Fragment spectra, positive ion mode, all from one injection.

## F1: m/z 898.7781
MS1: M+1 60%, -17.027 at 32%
898.778	1.00 <C57H104NO6+ (precursor)>
894.693	0.08
893.693	0.17
882.756	0.11 <C56H100NO6+ loss of CH4>
881.751	0.12 <C57H101O6+ loss of NH3>
878.721	0.07
877.718	0.10
873.764	0.08
872.763	0.17 <C55H102NO6+ loss of C2H2>
603.526	0.12
602.518	0.42
601.515	0.91 <C39H69O4+>
600.502	0.27
599.499	0.53 <C39H67O4+>
Call: [M+NH4]+ of TG 54:5, C57H100O6 (rule-based lipid annotation). Elutes at 721 s. Collision energy 10.

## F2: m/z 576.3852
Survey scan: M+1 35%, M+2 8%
576.385	1.00 <C33H54NO7+ (precursor)>
435.270	0.01 <C25H39O6+ loss of C8H15NO>
415.339	0.01 <C24H47O5+ loss of C9H7NO2>
414.332	0.01
396.323	0.02 <C27H42NO+ loss of C6H12O6>
256.210	0.02
255.209	0.14 <C19H27+>
227.178	0.01 <C17H23+>
173.131	0.01 <C13H17+>
161.131	0.03 <C12H17+>
159.116	0.01 <C12H15+>
147.115	0.01 <C11H15+>
119.084	0.01 <C9H11+>
105.069	0.01 <C8H9+>
Call: C33H54NO7+; most likely C33H53NO7 as [M+H]+. No structure assigned. (p = 0.95). Elutes at 281 s. Collision energy 10.

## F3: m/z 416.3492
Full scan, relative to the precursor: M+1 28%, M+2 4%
416.349	1.00 <C27H46NO2+ (precursor)>
399.342	0.03
398.338	0.07 <C27H44NO+ loss of H2O>
274.222	0.01
273.219	0.03 <C19H29O+ loss of C8H17NO>
256.212	0.01
255.208	0.05 <C19H27+ loss of C8H19NO2>
162.136	0.01
161.132	0.06 <C12H17+>
147.115	0.01
133.099	0.01
119.085	0.01
105.069	0.01
91.053	0.01
Call: [M+H]+ of C27H45NO2. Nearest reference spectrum Tomatidine, CC1CCC2(NC1)OC1CC3C4CCC5CC(O)CCC5(C)C4CCC3(C)C1C2C; the fit is partial, so an isomer is as likely. Elutes at 299 s. Collision energy 10.

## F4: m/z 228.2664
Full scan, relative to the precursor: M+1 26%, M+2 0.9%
228.267	1.00 <C15H34N+ (precursor)>
212.237	0.23 <C14H30N+ loss of CH4>
178.139	0.08
149.903	0.09
Call: Composition C15H34N+; not identified further. (p = 1.00). Elutes at 424 s. Collision energy 10.

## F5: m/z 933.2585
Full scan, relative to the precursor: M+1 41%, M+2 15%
933.257	0.65 <C43H49O23+ (precursor)>
845.139	0.03
772.212	0.03
771.203	0.10
677.248	0.02
480.119	0.05
479.113	0.08
425.090	0.02
351.337	0.02
318.066	0.22
317.063	1.00 <C16H13O7+>
293.103	0.02
265.155	0.02
127.966	0.03
Call: [M]+, C43H49O23, COc1cc(-c2[o+]c3cc(O)cc(OC4OC(CO)C(O)C(O)C4O)c3cc2OC2OC(COC3OC(C)C(OC(=O)C=Cc4ccc(O)cc4)C(O)C3O)C(O)C(O)C2O)cc(O)c1O, Petunidin-3-coumaroyl rutinoside-5-glucoside [level 2] No standard was run, so an isomer is possible. Elutes at 251 s. Collision energy 10.

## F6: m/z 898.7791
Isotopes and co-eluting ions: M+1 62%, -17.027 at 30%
898.778	1.00 <C57H104NO6+ (precursor)>
894.699	0.09
893.690	0.12
882.757	0.11 <C56H100NO6+ loss of CH4>
881.753	0.14 <C57H101O6+ loss of NH3>
877.717	0.08
873.766	0.11
872.765	0.22 <C55H102NO6+ loss of C2H2>
603.521	0.06
602.517	0.35
601.514	0.71 <C39H69O4+>
600.504	0.15
600.493	0.05 <C38H66NO4+>
599.499	0.41 <C39H67O4+>
Call: Composition C57H104NO6+; not identified further. (p = 1.00). Elutes at 698 s. Collision energy 10.

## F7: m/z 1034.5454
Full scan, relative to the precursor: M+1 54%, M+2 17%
1034.546	1.00 <C50H84NO21+ (precursor)>
578.406	0.01 <C33H56NO7+>
416.347	0.02
Call: Tomatine, CC1CCC2(NC1)OC1CC3C4CCC5CC(OC6OC(CO)C(OC7OC(CO)C(O)C(OC8OCC(O)C(O)C8O)C7OC7OC(CO)C(O)C(O)C7O)C(O)C6O)CCC5(C)C4CCC3(C)C1C2C or a close isomer (C50H83NO21, [M+H]+). (p = 0.91). Elutes at 299 s. Collision energy 10.
Candidates for C50H83NO21 [M+H]+, with the chance of each: 40% Tomatine, CC1CCC2(NC1)OC1CC3C4CCC5CC(OC6OC(CO)C(OC7OC(CO)C(O)C(OC8OCC(O)C(O)C8O)C7OC7OC(CO)C(O)C(O)C7O)C(O)C6O)CCC5(C)C4CCC3(C)C1C2C; 60% none of these

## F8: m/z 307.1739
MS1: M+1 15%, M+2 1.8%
307.173	1.00 <C15H23N4O3+ (precursor)>
291.151	0.05
290.148	0.09 <C15H20N3O3+ loss of NH3>
248.127	0.08 <C14H18NO3+ loss of CH5N3>
247.141	0.08
178.058	0.10
177.053	0.55 <C8H7N3O2+•>
149.057	0.05
147.031	0.07
146.028	0.05
145.027	0.68 <C9H5O2+ loss of C6H18N4O>
117.033	0.17 <C8H5O+ loss of C7H18N4O2>
114.102	0.06 <C5H12N3+ loss of C10H11NO3>
89.037	0.06
Call: [M+H]+ of C15H22N4O3. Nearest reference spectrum Feruloyl agmatine, COc1cc(C=CC(=O)NCCCCN=C(N)N)ccc1O; the fit is partial, so an isomer is as likely. Elutes at 226 s. Collision energy 10.

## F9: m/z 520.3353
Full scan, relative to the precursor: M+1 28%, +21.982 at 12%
520.336	0.41 <C26H51NO7P+ (precursor)>
472.880	0.04
378.451	0.03
350.719	0.03
339.136	0.04
309.314	0.04 <C21H41O+>
292.996	0.04
292.857	0.04
282.990	0.03
184.073	1.00 <C5H15NO4P+>
183.894	0.04
124.998	0.06
120.083	0.05
86.096	0.03
Call: lysophosphatidylcholine; LPC 18:2; C26H50NO7P; [M+H]+. Elutes at 523 s. Collision energy 10.

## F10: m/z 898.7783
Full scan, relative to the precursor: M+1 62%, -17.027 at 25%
898.779	0.94 <C57H104NO6+ (precursor)>
894.694	0.08
893.692	0.13
882.750	0.09 <C56H100NO6+ loss of CH4>
881.753	0.13 <C57H101O6+ loss of NH3>
877.723	0.08
873.767	0.08
872.762	0.15 <C55H102NO6+ loss of C2H2>
603.526	0.11
603.516	0.06
602.517	0.49
601.513	1.00 <C39H69O4+>
600.500	0.24
599.498	0.51 <C39H67O4+>
Call: Composition C57H104NO6+; not identified further. (p = 1.00). Elutes at 805 s. Collision energy 10.

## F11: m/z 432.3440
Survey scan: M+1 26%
432.345	1.00 <C27H46NO3+ (precursor)>
416.340	0.02
414.335	0.21 <C27H44NO2+ loss of H2O>
397.323	0.02
396.318	0.02
255.210	0.03 <C19H27+ loss of C8H19NO3>
253.188	0.02
165.147	0.02
162.128	0.07 <C11H16N+>
161.136	0.02
145.103	0.02
140.104	0.03
120.082	0.02
93.071	0.06
Call: Composition C27H46NO3+; not identified further. (p = 0.98). Elutes at 275 s. Collision energy 10.

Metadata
Acquired on: Waters SYNAPT G2-S
